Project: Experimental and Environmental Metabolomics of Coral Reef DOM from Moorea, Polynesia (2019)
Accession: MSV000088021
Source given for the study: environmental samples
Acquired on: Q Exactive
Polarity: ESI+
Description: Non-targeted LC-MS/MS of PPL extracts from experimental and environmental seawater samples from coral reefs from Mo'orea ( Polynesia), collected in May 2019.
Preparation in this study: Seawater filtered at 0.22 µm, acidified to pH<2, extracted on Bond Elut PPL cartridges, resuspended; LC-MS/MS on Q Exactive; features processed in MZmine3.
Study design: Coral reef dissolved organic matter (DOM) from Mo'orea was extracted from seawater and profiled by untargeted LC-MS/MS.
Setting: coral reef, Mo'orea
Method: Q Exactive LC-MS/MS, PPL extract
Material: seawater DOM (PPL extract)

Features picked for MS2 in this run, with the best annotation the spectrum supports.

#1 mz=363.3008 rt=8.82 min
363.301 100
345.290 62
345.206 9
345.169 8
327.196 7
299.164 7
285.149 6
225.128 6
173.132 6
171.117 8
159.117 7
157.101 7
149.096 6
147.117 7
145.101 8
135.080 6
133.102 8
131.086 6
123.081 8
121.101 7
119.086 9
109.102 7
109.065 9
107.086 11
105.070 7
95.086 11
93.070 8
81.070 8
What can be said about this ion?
Ion formula probably C22H39N2O2+. This ion alone may not settle the call.
Peaks: 81.070 = C6H9+ | 93.070 = C7H9+ | 95.086 = C7H11+ | 105.070 = C8H9+ | 107.086 = C8H11+ | 109.065 = C7H9O+ | 109.102 = C8H13+ | 119.086 = C9H11+ | 121.101 = C9H13+ | 123.081 = C8H11O+ | 131.086 = C10H11+ | 133.102 = C10H13+ | 135.080 = C9H11O+ | 145.101 = C11H13+ | 147.117 = C11H15+ | 149.096 = C10H13O+ | 157.101 = C12H13+ | 159.117 = C12H15+ | 171.117 = C13H15+ | 173.132 = C13H17+ | 345.290 = C22H37N2O+ (H2O lost) | 363.301 = C22H39N2O2+ precursor

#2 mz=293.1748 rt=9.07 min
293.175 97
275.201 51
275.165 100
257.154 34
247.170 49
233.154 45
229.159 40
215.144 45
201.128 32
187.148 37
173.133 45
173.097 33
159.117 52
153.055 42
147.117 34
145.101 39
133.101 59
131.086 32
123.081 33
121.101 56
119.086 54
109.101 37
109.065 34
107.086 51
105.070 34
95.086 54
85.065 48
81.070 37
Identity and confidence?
Level 3: related to the [M+H-H2O]+ ion of Dihydroartemisinin, CC1CCC2C(C)C(O)OC3OC4(C)CCC1C32OO4, with +C2H2 (+26.0157 Da). (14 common, 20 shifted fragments) Ion formula C17H25O4+. The formula is firmer than the structure.
Peaks: 81.070 = C6H9+ | 85.065 = C5H9O+ | 95.086 = C7H11+ | 105.070 = C8H9+ | 107.086 = C8H11+ | 109.065 = C7H9O+ | 119.086 = C9H11+ | 121.101 = C9H13+ | 123.081 = C8H11O+ | 131.086 = C10H11+ | 133.101 = C10H13+ | 145.101 = C11H13+ | 147.117 = C11H15+ | 159.117 = C12H15+ | 173.097 = C12H13O+ | 173.133 = C13H17+ | 187.148 = C14H19+ | 215.144 = C15H19O+ (C2H6O3 lost) | 229.159 = C16H21O+ (CH2O2 + H2O lost) | 233.154 = C15H21O2+ (C2H4O2 lost) | 247.170 = C16H23O2+ (CH2O2 lost) | 257.154 = C17H21O2+ (2 H2O lost) | 275.165 = C17H23O3+ (H2O lost) | 293.175 = C17H25O4+ precursor

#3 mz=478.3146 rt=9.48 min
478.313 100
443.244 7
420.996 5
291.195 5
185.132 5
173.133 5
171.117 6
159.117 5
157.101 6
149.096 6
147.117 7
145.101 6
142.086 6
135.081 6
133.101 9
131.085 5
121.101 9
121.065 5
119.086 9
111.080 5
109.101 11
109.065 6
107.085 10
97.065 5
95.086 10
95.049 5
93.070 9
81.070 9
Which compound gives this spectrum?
The ion is C25H45NNaO6+. This ion alone may not settle the call.
Peaks: 81.070 = C6H9+ | 93.070 = C7H9+ | 95.049 = C6H7O+ | 95.086 = C7H11+ | 97.065 = C6H9O+ | 107.085 = C8H11+ | 109.065 = C7H9O+ | 109.101 = C8H13+ | 111.080 = C7H11O+ | 119.086 = C9H11+ | 121.065 = C8H9O+ | 121.101 = C9H13+ | 131.085 = C10H11+ | 133.101 = C10H13+ | 135.081 = C9H11O+ | 142.086 = C7H12NO2+ | 145.101 = C11H13+ | 147.117 = C11H15+ | 149.096 = C10H13O+ | 157.101 = C12H13+ | 159.117 = C12H15+ | 171.117 = C13H15+ | 173.133 = C13H17+ | 185.132 = C14H17+ | 291.195 = C18H27O3+ | 478.313 = C25H45NNaO6+ precursor

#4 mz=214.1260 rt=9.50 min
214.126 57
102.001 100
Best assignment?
Likely formula C11H19NOS ([M+H]+, ion C11H20NOS+).
Peaks: 102.001 = C3H4NOS+ | 214.126 = C11H20NOS+ precursor
Possible structures for C11H19NOS [M+H]+ (probability): Octhilinone, CCCCCCCCn1sccc1=O: 0.32 | none of these: 0.68

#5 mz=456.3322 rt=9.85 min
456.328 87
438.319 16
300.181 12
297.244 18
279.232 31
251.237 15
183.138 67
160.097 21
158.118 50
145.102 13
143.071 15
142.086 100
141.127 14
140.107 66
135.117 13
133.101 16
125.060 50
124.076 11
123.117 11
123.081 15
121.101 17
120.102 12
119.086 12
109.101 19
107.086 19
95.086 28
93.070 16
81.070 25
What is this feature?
Unassigned.

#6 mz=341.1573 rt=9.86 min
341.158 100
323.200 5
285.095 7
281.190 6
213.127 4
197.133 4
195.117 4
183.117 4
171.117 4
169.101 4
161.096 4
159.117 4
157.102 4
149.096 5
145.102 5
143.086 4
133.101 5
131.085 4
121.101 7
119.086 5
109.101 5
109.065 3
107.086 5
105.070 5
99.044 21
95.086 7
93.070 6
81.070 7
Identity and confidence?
Likely formula C15H26O7 ([M+Na]+, ion C15H26NaO7+). This ion alone may not settle the call.
Peaks: 81.070 = C6H9+ | 93.070 = C7H9+ | 95.086 = C7H11+ | 99.044 = C5H7O2+ | 105.070 = C8H9+ | 107.086 = C8H11+ | 109.065 = C7H9O+ | 109.101 = C8H13+ | 119.086 = C9H11+ | 121.101 = C9H13+ | 131.085 = C10H11+ | 133.101 = C10H13+ | 143.086 = C11H11+ | 145.102 = C11H13+ | 149.096 = C10H13O+ | 157.102 = C12H13+ | 159.117 = C12H15+ | 161.096 = C11H13O+ | 169.101 = C13H13+ | 171.117 = C13H15+ | 183.117 = C14H15+ | 285.095 = C11H18NaO7+ (C4H8 lost) | 341.158 = C15H26NaO7+ precursor

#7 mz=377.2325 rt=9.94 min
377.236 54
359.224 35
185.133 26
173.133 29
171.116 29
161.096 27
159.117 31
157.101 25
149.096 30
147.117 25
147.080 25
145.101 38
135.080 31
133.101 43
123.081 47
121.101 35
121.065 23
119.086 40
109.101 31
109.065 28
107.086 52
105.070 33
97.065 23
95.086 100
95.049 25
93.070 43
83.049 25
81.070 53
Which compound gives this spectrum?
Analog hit: Medrysone | CC(=O)C1CCC2C3CC(C)C4=CC(=O)CCC4(C)C3C(O)CC12C | [M+H]+ | delta +31.9898 | +O2. (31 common, 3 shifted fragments) That gives C22H32O5 ([M+H]+). Treat the relationship as a lead only.
Peaks: 81.070 = C6H9+ | 83.049 = C5H7O+ | 93.070 = C7H9+ | 95.086 = C7H11+ | 97.065 = C6H9O+ | 105.070 = C8H9+ | 107.086 = C8H11+ | 109.065 = C7H9O+ | 109.101 = C8H13+ | 119.086 = C9H11+ | 121.065 = C8H9O+ | 121.101 = C9H13+ | 123.081 = C8H11O+ | 133.101 = C10H13+ | 135.080 = C9H11O+ | 145.101 = C11H13+ | 147.117 = C11H15+ | 149.096 = C10H13O+ | 157.101 = C12H13+ | 159.117 = C12H15+ | 161.096 = C11H13O+ | 171.116 = C13H15+ | 173.133 = C13H17+ | 185.133 = C14H17+ | 377.236 = C22H33O5+ precursor

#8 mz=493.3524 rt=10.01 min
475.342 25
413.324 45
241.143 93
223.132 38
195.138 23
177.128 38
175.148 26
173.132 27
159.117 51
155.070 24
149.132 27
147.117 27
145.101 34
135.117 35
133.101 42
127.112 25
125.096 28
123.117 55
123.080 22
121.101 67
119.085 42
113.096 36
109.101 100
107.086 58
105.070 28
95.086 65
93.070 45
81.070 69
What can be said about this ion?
The ion is C29H49O6+.
Peaks: 81.070 = C6H9+ | 93.070 = C7H9+ | 95.086 = C7H11+ | 105.070 = C8H9+ | 107.086 = C8H11+ | 109.101 = C8H13+ | 113.096 = C7H13O+ | 119.085 = C9H11+ | 121.101 = C9H13+ | 123.080 = C8H11O+ | 123.117 = C9H15+ | 125.096 = C8H13O+ | 127.112 = C8H15O+ | 133.101 = C10H13+ | 135.117 = C10H15+ | 145.101 = C11H13+ | 147.117 = C11H15+ | 149.132 = C11H17+ | 155.070 = C8H11O3+ | 159.117 = C12H15+ | 173.132 = C13H17+ | 175.148 = C13H19+ | 177.128 = C12H17O+ | 195.138 = C12H19O2+ | 241.143 = C13H21O4+ | 475.342 = C29H47O5+ (H2O lost)

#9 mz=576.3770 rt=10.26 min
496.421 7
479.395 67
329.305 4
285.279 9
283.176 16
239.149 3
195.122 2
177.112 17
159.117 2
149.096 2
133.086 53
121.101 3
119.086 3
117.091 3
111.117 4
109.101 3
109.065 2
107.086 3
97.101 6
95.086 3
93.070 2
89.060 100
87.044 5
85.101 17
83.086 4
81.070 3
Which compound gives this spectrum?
Likely formula C26H54O10S ([M+NH4]+, ion C26H58NO10S+). Class: Organic sulfuric acids and derivatives.
Peaks: 83.086 = C6H11+ | 85.101 = C6H13+ | 87.044 = C4H7O2+ | 89.060 = C4H9O2+ | 97.101 = C7H13+ | 133.086 = C6H13O3+ | 177.112 = C8H17O4+ | 283.176 = C12H27O7+ | 285.279 = C18H37O2+ | 479.395 = C26H55O7+ (H3NO3S lost)
Possible structures for C26H54O10S [M+NH4]+ (probability): CCCCCCCCCCCCCCOCCOCCOCCOCCOCCOCCOS(=O)(=O)O: 0.30 | none of these: 0.70

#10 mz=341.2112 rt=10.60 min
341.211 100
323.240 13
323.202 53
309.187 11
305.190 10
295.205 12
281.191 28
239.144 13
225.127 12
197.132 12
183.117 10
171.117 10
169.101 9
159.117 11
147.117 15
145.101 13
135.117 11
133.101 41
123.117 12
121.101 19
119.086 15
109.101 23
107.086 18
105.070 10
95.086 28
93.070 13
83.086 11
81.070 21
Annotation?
The ion is C22H29O3+.
Peaks: 81.070 = C6H9+ | 83.086 = C6H11+ | 93.070 = C7H9+ | 95.086 = C7H11+ | 105.070 = C8H9+ | 107.086 = C8H11+ | 109.101 = C8H13+ | 119.086 = C9H11+ | 121.101 = C9H13+ | 123.117 = C9H15+ | 133.101 = C10H13+ | 135.117 = C10H15+ | 145.101 = C11H13+ | 147.117 = C11H15+ | 159.117 = C12H15+ | 169.101 = C13H13+ | 171.117 = C13H15+ | 183.117 = C14H15+ | 197.132 = C15H17+ | 225.127 = C16H17O+ | 239.144 = C17H19O+ | 281.191 = C20H25O+ (C2H4O2 lost) | 295.205 = C21H27O+ (CH2O2 lost) | 305.190 = C22H25O+ (2 H2O lost) | 323.202 = C22H27O2+ (H2O lost) | 341.211 = C22H29O3+ precursor

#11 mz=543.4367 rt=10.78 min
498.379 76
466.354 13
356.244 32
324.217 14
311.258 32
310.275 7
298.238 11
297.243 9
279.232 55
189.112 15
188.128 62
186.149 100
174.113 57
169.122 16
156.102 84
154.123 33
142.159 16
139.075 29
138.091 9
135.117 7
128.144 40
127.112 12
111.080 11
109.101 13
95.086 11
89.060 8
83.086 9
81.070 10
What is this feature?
The ion is C30H59N2O6+.
Peaks: 81.070 = C6H9+ | 83.086 = C6H11+ | 95.086 = C7H11+ | 109.101 = C8H13+ | 111.080 = C7H11O+ | 127.112 = C8H15O+ | 128.144 = C8H18N+ | 135.117 = C10H15+ | 138.091 = C8H12NO+ | 139.075 = C8H11O2+ | 142.159 = C9H20N+ | 154.123 = C9H16NO+ | 156.102 = C8H14NO2+ | 169.122 = C10H17O2+ | 174.113 = C8H16NO3+ | 186.149 = C10H20NO2+ | 188.128 = C9H18NO3+ | 189.112 = C9H17O4+ | 279.232 = C18H31O2+ | 297.243 = C18H33O3+ | 298.238 = C17H32NO3+ | 310.275 = C19H36NO2+ | 311.258 = C19H35O3+ | 356.244 = C19H34NO5+ | 466.354 = C27H48NO5+ (C3H11NO lost) | 498.379 = C28H52NO6+ (C2H7N lost)
